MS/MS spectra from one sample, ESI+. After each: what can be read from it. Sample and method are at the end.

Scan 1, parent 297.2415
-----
67.0546   418 = C5H7+
69.0702   383 = C5H9+
81.0701   572 = C6H9+
83.0856   540 = C6H11+
93.0699   553 = C7H9+
95.0855   1000 = C7H11+
97.1013   308 = C7H13+
107.0856   507 = C8H11+
109.1012   310 = C8H13+
121.1012   852 = C9H13+
135.1167   656 = C10H15+
232.9284   421
233.2263   725 = C17H29+ (CH2O2 + H2O lost)
261.2220   302 = C18H29O+ (2 H2O lost)
-----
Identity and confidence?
Ion formula C18H33O3+; adduct and structure open. RT = 6.9 min

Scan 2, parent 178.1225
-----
58.0656   225 = C3H8N+
88.0214   46
91.0542   136 = C7H7+ (C4H9NO lost)
119.0491   502 = C8H7O+ (C3H9N lost)
128.9506   41
155.9746   57
178.1226   1000 = precursor
-----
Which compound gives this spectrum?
Ion formula C11H16NO+; adduct and structure open. RT = 7.0 min.
Structure candidates for C11H16NO [M]+, most likely first: (3-formylphenyl)methyl-trimethylazanium, C[N+](C)(C)Cc1cccc(C=O)c1: 34%; (2-formylphenyl)methyl-trimethylazanium, C[N+](C)(C)Cc1ccccc1C=O: 27%; trimethyl(phenacyl)azanium, C[N+](C)(C)CC(=O)c1ccccc1: 16%; (4-formylphenyl)methyl-trimethylazanium, C[N+](C)(C)Cc1ccc(C=O)cc1: 4%; not listed: 19%

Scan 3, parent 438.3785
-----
57.0703   389 = C4H9+
69.0701   78 = C5H9+
71.0857   459 = C5H11+
85.1012   332 = C6H13+
89.0596   1000
90.9767   98
96.0933   50
107.9665   82
133.0858   704
177.1123   69
184.8386   52
197.0628   51
239.1486   320 = C10H23O6+
421.3549   110
-----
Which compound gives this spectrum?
C23H52NO6+; most likely C23H48O6 as [M+NH4]+. No structure assigned. RT = 7.0 min.
Structure candidates for C23H48O6 [M+NH4]+, most likely first: 2-[2-[2-[2-(2-tridecoxyethoxy)ethoxy]ethoxy]ethoxy]ethanol, CCCCCCCCCCCCCOCCOCCOCCOCCOCCO: 30%; not listed: 70%

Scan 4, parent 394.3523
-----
57.0703   423 = C4H9+
71.0858   442 = C5H11+
80.9481   63
85.1011   288 = C6H13+
89.0597   1000
107.0699   73 = C4H11O3+
133.0859   464
134.1259   40
147.0471   42
177.1109   57
195.1225   975 = C8H19O5+
247.1852   56
377.3262   194 = C21H45O5+ (NH3 lost)
394.3467   160
-----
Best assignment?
C21H48NO5+; most likely C21H44O5 as [M+NH4]+. No structure assigned. RT = 7.1 min.
Structure candidates for C21H44O5 [M+NH4]+, most likely first: 2-[2-[2-(2-tridecoxyethoxy)ethoxy]ethoxy]ethanol, CCCCCCCCCCCCCOCCOCCOCCOCCO: 30%; 2-[2-[2-[2-(11-methyldodecoxy)ethoxy]ethoxy]ethoxy]ethanol, CC(C)CCCCCCCCCCOCCOCCOCCOCCO: 5%; not listed: 65%

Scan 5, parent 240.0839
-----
73.0290   47 = C3H5O2+
87.0441   879 = C4H7O2+
158.0813   303 = C7H12NO3+ (C2H3NaO2 lost)
172.0968   1000 = C8H14NO3+ (CHNaO2 lost)
240.0842   95 = precursor
-----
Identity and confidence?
Ion formula C9H15NNaO5+; adduct and structure open. Another ion of the same compound would help confirm this. RT = 7.1 min

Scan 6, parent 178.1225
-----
58.0656   177 = C3H8N+
59.0733   21
88.0215   50
91.0543   98 = C7H7+ (C4H9NO lost)
119.0491   494 = C8H7O+ (C3H9N lost)
128.9507   23
155.9747   71
178.1226   1000 = precursor
-----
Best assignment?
Ion formula C11H16NO+; adduct and structure open. RT = 7.2 min.
Structure candidates for C11H16NO [M]+, most likely first: (3-formylphenyl)methyl-trimethylazanium, C[N+](C)(C)Cc1cccc(C=O)c1: 34%; (2-formylphenyl)methyl-trimethylazanium, C[N+](C)(C)Cc1ccccc1C=O: 27%; trimethyl(phenacyl)azanium, C[N+](C)(C)CC(=O)c1ccccc1: 16%; (4-formylphenyl)methyl-trimethylazanium, C[N+](C)(C)Cc1ccc(C=O)cc1: 4%; not listed: 19%

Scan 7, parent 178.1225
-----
58.0656   225 = C3H8N+
88.0215   45
91.0542   146 = C7H7+ (C4H9NO lost)
119.0492   457 = C8H7O+ (C3H9N lost)
128.9506   19
155.9748   53
178.1226   1000 = precursor
-----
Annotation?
Ion formula C11H16NO+; adduct and structure open. RT = 7.3 min.
Structure candidates for C11H16NO [M]+, most likely first: (3-formylphenyl)methyl-trimethylazanium, C[N+](C)(C)Cc1cccc(C=O)c1: 34%; (2-formylphenyl)methyl-trimethylazanium, C[N+](C)(C)Cc1ccccc1C=O: 27%; trimethyl(phenacyl)azanium, C[N+](C)(C)CC(=O)c1ccccc1: 16%; (4-formylphenyl)methyl-trimethylazanium, C[N+](C)(C)Cc1ccc(C=O)cc1: 4%; not listed: 19%

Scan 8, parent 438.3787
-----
57.0703   175 = C4H9+
71.0858   192 = C5H11+
85.1013   111 = C6H13+
89.0597   1000
90.9764   104
107.9669   44
133.0860   636
151.0964   40 = C6H15O4+
177.1118   60
239.1490   421 = C10H23O6+
-----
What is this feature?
C23H52NO6+; most likely C23H48O6 as [M+NH4]+. No structure assigned. Class: Organooxygen compounds. RT = 7.4 min.
Structure candidates for C23H48O6 [M+NH4]+, most likely first: 2-[2-[2-[2-(2-tridecoxyethoxy)ethoxy]ethoxy]ethoxy]ethanol, CCCCCCCCCCCCCOCCOCCOCCOCCOCCO: 30%; CCCCCCCCCCCC(C)OCCOCCOCCOCCOCCO (in silico): 7%; not listed: 63%

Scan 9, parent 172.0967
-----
72.0446   140 = C3H6NO+
83.0857   41 = C6H11+ (C2H3NO3 lost)
87.0441   1000 = C4H7O2+ (C4H7NO lost)
88.9526   78
89.0709   194
131.9296   47
148.9774   53
149.9404   119
172.0969   243 = precursor
-----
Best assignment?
Ion formula C8H14NO3+; adduct and structure open. RT = 7.4 min

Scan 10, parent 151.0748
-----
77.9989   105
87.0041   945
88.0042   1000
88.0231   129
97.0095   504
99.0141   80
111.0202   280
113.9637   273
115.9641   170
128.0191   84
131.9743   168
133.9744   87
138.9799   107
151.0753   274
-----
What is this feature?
Not annotated. RT = 7.5 min

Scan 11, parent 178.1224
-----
58.0655   207 = C3H8N+
88.0215   68
91.0542   163 = C7H7+ (C4H9NO lost)
119.0491   482 = C8H7O+ (C3H9N lost)
120.0523   20
155.9745   47
178.1225   1000 = precursor
-----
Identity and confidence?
Ion formula C11H16NO+; adduct and structure open. RT = 7.5 min.
Structure candidates for C11H16NO [M]+, most likely first: (3-formylphenyl)methyl-trimethylazanium, C[N+](C)(C)Cc1cccc(C=O)c1: 34%; (2-formylphenyl)methyl-trimethylazanium, C[N+](C)(C)Cc1ccccc1C=O: 27%; trimethyl(phenacyl)azanium, C[N+](C)(C)CC(=O)c1ccccc1: 16%; (4-formylphenyl)methyl-trimethylazanium, C[N+](C)(C)Cc1ccc(C=O)cc1: 4%; not listed: 19%

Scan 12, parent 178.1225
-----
58.0656   195 = C3H8N+
88.0215   40
91.0542   116 = C7H7+ (C4H9NO lost)
119.0491   437 = C8H7O+ (C3H9N lost)
155.9336   19
155.9747   20
178.1226   1000 = precursor
-----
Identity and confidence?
Ion formula C11H16NO+; adduct and structure open. RT = 7.7 min.
Structure candidates for C11H16NO [M]+, most likely first: (3-formylphenyl)methyl-trimethylazanium, C[N+](C)(C)Cc1cccc(C=O)c1: 34%; (2-formylphenyl)methyl-trimethylazanium, C[N+](C)(C)Cc1ccccc1C=O: 27%; trimethyl(phenacyl)azanium, C[N+](C)(C)CC(=O)c1ccccc1: 16%; (4-formylphenyl)methyl-trimethylazanium, C[N+](C)(C)Cc1ccc(C=O)cc1: 4%; not listed: 19%

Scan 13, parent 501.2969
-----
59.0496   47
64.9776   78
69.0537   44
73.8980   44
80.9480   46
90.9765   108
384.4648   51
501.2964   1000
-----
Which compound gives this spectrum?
Not annotated. RT = 7.7 min

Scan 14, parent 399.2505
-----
55.0547   352 = C4H7+
57.0702   877 = C4H9+ (piece *CCCC)
71.0860   145 = C5H11+
81.0696   111 = C6H9+
83.0856   362 = C6H11+
95.0856   125 = C7H11+
98.9843   111 = H4O4P+
101.0960   491 = C6H13O+ (piece *CCOCCCC)
111.0439   98 = C6H7O2+
129.0546   105 = C6H9O3+
199.0729   1000 = C6H16O5P+
230.1853   94
299.1605   326 = C12H28O6P+ (piece *OP(=O)(OCCOCCCC)OCCOCCCC)
311.2936   89
-----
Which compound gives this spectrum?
C18H39O7P, seen as [M+H]+; assigned to Tri(butoxyethyl)phosphate, CCCCOCCOP(=O)(OCCOCCCC)OCCOCCCC. RT = 7.8 min.
Structure candidates for C18H39O7P [M+H]+, most likely first: Tri(butoxyethyl)phosphate, CCCCOCCOP(=O)(OCCOCCCC)OCCOCCCC: 94%; not listed: 6%

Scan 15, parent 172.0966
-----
72.0446   114 = C3H6NO+
87.0441   1000 = C4H7O2+ (C4H7NO lost)
89.0709   153
130.0609   40
149.9401   60
172.0969   236 = precursor
-----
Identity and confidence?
Ion formula C8H14NO3+; adduct and structure open. RT = 7.8 min

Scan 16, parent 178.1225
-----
58.0656   197 = C3H8N+
88.0215   48
91.0543   119 = C7H7+ (C4H9NO lost)
119.0491   486 = C8H7O+ (C3H9N lost)
155.9747   50
178.1226   1000 = precursor
-----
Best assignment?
Ion formula C11H16NO+; adduct and structure open. RT = 7.9 min.
Structure candidates for C11H16NO [M]+, most likely first: (3-formylphenyl)methyl-trimethylazanium, C[N+](C)(C)Cc1cccc(C=O)c1: 34%; (2-formylphenyl)methyl-trimethylazanium, C[N+](C)(C)Cc1ccccc1C=O: 27%; trimethyl(phenacyl)azanium, C[N+](C)(C)CC(=O)c1ccccc1: 16%; (4-formylphenyl)methyl-trimethylazanium, C[N+](C)(C)Cc1ccc(C=O)cc1: 4%; not listed: 19%

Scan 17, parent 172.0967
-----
72.0446   126 = C3H6NO+
87.0441   1000 = C4H7O2+ (C4H7NO lost)
89.0709   206
130.0610   42
149.9402   70
172.0970   200 = precursor
-----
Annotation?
Ion formula C8H14NO3+; adduct and structure open. RT = 8.0 min

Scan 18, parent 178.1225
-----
58.0655   220 = C3H8N+
88.0215   57
91.0541   123 = C7H7+ (C4H9NO lost)
119.0491   492 = C8H7O+ (C3H9N lost)
155.9746   59
178.1224   1000 = precursor
-----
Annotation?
Ion formula C11H16NO+; adduct and structure open. RT = 8.1 min.
Structure candidates for C11H16NO [M]+, most likely first: (3-formylphenyl)methyl-trimethylazanium, C[N+](C)(C)Cc1cccc(C=O)c1: 34%; (2-formylphenyl)methyl-trimethylazanium, C[N+](C)(C)Cc1ccccc1C=O: 27%; trimethyl(phenacyl)azanium, C[N+](C)(C)CC(=O)c1ccccc1: 16%; (4-formylphenyl)methyl-trimethylazanium, C[N+](C)(C)Cc1ccc(C=O)cc1: 4%; not listed: 19%

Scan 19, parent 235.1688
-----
57.0704   215 = C4H9+
73.0286   240 = C3H5O2+
75.0163   49
82.9449   100
107.9665   61
118.0866   76
174.0776   63
179.1065   274 = C11H15O2+ (C4H8 lost)
223.1267   60
235.1692   1000 = precursor
-----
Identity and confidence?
C15H23O2+; most likely C15H22O2 as [M+H]+. No structure assigned. RT = 8.1 min.
Structure candidates for C15H22O2 [M+H]+, most likely first: 3,5-Ditert-butyl-4-hydroxybenzaldehyde, CC(C)(C)c1cc(C=O)cc(C(C)(C)C)c1O: 46%; 3,5-Di-tert-butylsalicylaldehyde, CC(C)(C)c1cc(C=O)c(O)c(C(C)(C)C)c1: 9%; 6-tert-butyl-2,2-dimethyl-3,4-dihydrochromen-7-ol, CC1(C)CCc2cc(C(C)(C)C)c(O)cc2O1: 4%; not listed: 41%

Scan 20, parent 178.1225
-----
58.0656   197 = C3H8N+
88.0215   48
91.0542   131 = C7H7+ (C4H9NO lost)
119.0492   481 = C8H7O+ (C3H9N lost)
155.9749   61
178.1225   1000 = precursor
-----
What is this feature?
Ion formula C11H16NO+; adduct and structure open. Class: Benzene and substituted derivatives. RT = 8.2 min.
Structure candidates for C11H16NO [M]+, most likely first: (3-formylphenyl)methyl-trimethylazanium, C[N+](C)(C)Cc1cccc(C=O)c1: 34%; (2-formylphenyl)methyl-trimethylazanium, C[N+](C)(C)Cc1ccccc1C=O: 27%; trimethyl(phenacyl)azanium, C[N+](C)(C)CC(=O)c1ccccc1: 16%; (4-formylphenyl)methyl-trimethylazanium, C[N+](C)(C)Cc1ccc(C=O)cc1: 4%; not listed: 19%

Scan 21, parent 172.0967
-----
57.0703   49 = C4H9+
72.0446   134 = C3H6NO+
87.0441   1000 = C4H7O2+ (C4H7NO lost)
89.0709   183
130.0609   43
149.9410   45
172.0970   242 = precursor
-----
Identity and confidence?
Ion formula C8H14NO3+; adduct and structure open. RT = 8.3 min

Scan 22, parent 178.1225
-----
58.0656   156 = C3H8N+
88.0215   54
91.0542   134 = C7H7+ (C4H9NO lost)
119.0491   460 = C8H7O+ (C3H9N lost)
155.9748   44
178.1225   1000 = precursor
-----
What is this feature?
Ion formula C11H16NO+; adduct and structure open. RT = 8.4 min.
Structure candidates for C11H16NO [M]+, most likely first: (3-formylphenyl)methyl-trimethylazanium, C[N+](C)(C)Cc1cccc(C=O)c1: 34%; (2-formylphenyl)methyl-trimethylazanium, C[N+](C)(C)Cc1ccccc1C=O: 27%; trimethyl(phenacyl)azanium, C[N+](C)(C)CC(=O)c1ccccc1: 16%; (4-formylphenyl)methyl-trimethylazanium, C[N+](C)(C)Cc1ccc(C=O)cc1: 4%; not listed: 19%

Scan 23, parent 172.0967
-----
72.0446   117 = C3H6NO+
87.0441   1000 = C4H7O2+ (C4H7NO lost)
89.0710   149
130.0610   49
149.9404   51
172.0970   195 = precursor
-----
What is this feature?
Ion formula C8H14NO3+; adduct and structure open. RT = 8.5 min

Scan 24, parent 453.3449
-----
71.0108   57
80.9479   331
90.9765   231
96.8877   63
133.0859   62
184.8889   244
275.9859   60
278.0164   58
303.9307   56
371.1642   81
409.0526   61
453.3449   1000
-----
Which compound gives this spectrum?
No confident match or formula. RT = 8.5 min

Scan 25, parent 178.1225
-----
58.0656   219 = C3H8N+
88.0215   55
91.0542   101 = C7H7+ (C4H9NO lost)
119.0491   491 = C8H7O+ (C3H9N lost)
155.9747   54
178.1225   1000 = precursor
-----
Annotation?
Ion formula C11H16NO+; adduct and structure open. Class: Benzene and substituted derivatives. RT = 8.6 min.
Structure candidates for C11H16NO [M]+, most likely first: (3-formylphenyl)methyl-trimethylazanium, C[N+](C)(C)Cc1cccc(C=O)c1: 34%; (2-formylphenyl)methyl-trimethylazanium, C[N+](C)(C)Cc1ccccc1C=O: 27%; trimethyl(phenacyl)azanium, C[N+](C)(C)CC(=O)c1ccccc1: 16%; (4-formylphenyl)methyl-trimethylazanium, C[N+](C)(C)Cc1ccc(C=O)cc1: 4%; not listed: 19%

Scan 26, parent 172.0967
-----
72.0446   111 = C3H6NO+
87.0441   1000 = C4H7O2+ (C4H7NO lost)
89.0709   148
130.0612   42
172.0970   201 = precursor
-----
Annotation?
Ion formula C8H14NO3+; adduct and structure open. RT = 8.7 min

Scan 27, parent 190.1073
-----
73.0287   326 = C3H5O2+
80.9480   109
86.0599   64 = C4H8NO+
87.0442   1000 = C4H7O2+
107.9669   305
108.9046   56
121.9664   76
123.9720   76
129.1188   62
130.0864   578 = C6H12NO2+ (C2H4O2 lost)
148.0874   69
149.0232   238
149.0827   75
164.1080   62
-----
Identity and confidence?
Ion formula C8H16NO4+; adduct and structure open. RT = 8.7 min

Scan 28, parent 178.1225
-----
58.0656   179 = C3H8N+
88.0215   52
91.0541   121 = C7H7+ (C4H9NO lost)
119.0492   442 = C8H7O+ (C3H9N lost)
155.9746   31
178.1225   1000 = precursor
-----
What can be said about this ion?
Ion formula C11H16NO+; adduct and structure open. RT = 8.8 min.
Structure candidates for C11H16NO [M]+, most likely first: (3-formylphenyl)methyl-trimethylazanium, C[N+](C)(C)Cc1cccc(C=O)c1: 34%; (2-formylphenyl)methyl-trimethylazanium, C[N+](C)(C)Cc1ccccc1C=O: 27%; trimethyl(phenacyl)azanium, C[N+](C)(C)CC(=O)c1ccccc1: 16%; (4-formylphenyl)methyl-trimethylazanium, C[N+](C)(C)Cc1ccc(C=O)cc1: 4%; not listed: 19%

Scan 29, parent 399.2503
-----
55.0547   312 = C4H7+
57.0703   1000 = C4H9+ (piece *CCCC)
71.0859   90 = C5H11+
83.0857   148 = C6H11+
86.9766   74
89.0599   75 = C4H9O2+
90.9767   86
98.9843   117 = H4O4P+
101.0961   431 = C6H13O+ (piece *CCOCCCC)
184.8889   431
199.0729   912 = C6H16O5P+
253.9028   74
284.8124   106
299.1612   305 = C12H28O6P+ (piece *OP(=O)(OCCOCCCC)OCCOCCCC)
-----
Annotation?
C18H39O7P, seen as [M+H]+; assigned to Tri(butoxyethyl)phosphate, CCCCOCCOP(=O)(OCCOCCCC)OCCOCCCC. RT = 8.8 min.
Structure candidates for C18H39O7P [M+H]+, most likely first: Tri(butoxyethyl)phosphate, CCCCOCCOP(=O)(OCCOCCCC)OCCOCCCC: 93%; not listed: 7%

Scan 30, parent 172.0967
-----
72.0446   102 = C3H6NO+
87.0441   1000 = C4H7O2+ (C4H7NO lost)
89.0709   180
130.0611   67
172.0971   197 = precursor
-----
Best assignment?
Ion formula C8H14NO3+; adduct and structure open. RT = 8.9 min

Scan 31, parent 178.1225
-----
58.0655   190 = C3H8N+
88.0215   57
91.0542   106 = C7H7+ (C4H9NO lost)
119.0491   507 = C8H7O+ (C3H9N lost)
178.1224   1000 = precursor
-----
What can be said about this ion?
Ion formula C11H16NO+; adduct and structure open. RT = 8.9 min.
Structure candidates for C11H16NO [M]+, most likely first: (3-formylphenyl)methyl-trimethylazanium, C[N+](C)(C)Cc1cccc(C=O)c1: 34%; (2-formylphenyl)methyl-trimethylazanium, C[N+](C)(C)Cc1ccccc1C=O: 27%; trimethyl(phenacyl)azanium, C[N+](C)(C)CC(=O)c1ccccc1: 16%; (4-formylphenyl)methyl-trimethylazanium, C[N+](C)(C)Cc1ccc(C=O)cc1: 4%; not listed: 19%

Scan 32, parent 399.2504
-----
55.0548   95 = C4H7+
57.0703   1000 = C4H9+ (piece *CCCC)
80.9476   96
83.0859   193 = C6H11+
89.0594   66 = C4H9O2+
90.9768   101
101.0961   430 = C6H13O+ (piece *CCOCCCC)
111.0440   74 = C6H7O2+
162.9977   98
184.8890   244
199.0727   684 = C6H16O5P+
284.8131   242
299.1598   90
328.8384   72
-----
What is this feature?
C18H39O7P, seen as [M+H]+; assigned to Tri(butoxyethyl)phosphate, CCCCOCCOP(=O)(OCCOCCCC)OCCOCCCC. RT = 9.0 min.
Structure candidates for C18H39O7P [M+H]+, most likely first: Tri(butoxyethyl)phosphate, CCCCOCCOP(=O)(OCCOCCCC)OCCOCCCC: 91%; not listed: 9%

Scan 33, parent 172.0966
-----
72.0447   104 = C3H6NO+
87.0441   1000 = C4H7O2+ (C4H7NO lost)
89.0710   157
130.0611   71
172.0970   215 = precursor
-----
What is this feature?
Ion formula C8H14NO3+; adduct and structure open. RT = 9.0 min

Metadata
Organism or sample type: Mus musculus
MS platform: Q Exactive
Preparation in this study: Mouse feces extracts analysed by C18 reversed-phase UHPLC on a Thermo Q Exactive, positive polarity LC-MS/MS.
This injection: medium: high-fat diet; material: feces
Project: SEED - Fpr1
Tags: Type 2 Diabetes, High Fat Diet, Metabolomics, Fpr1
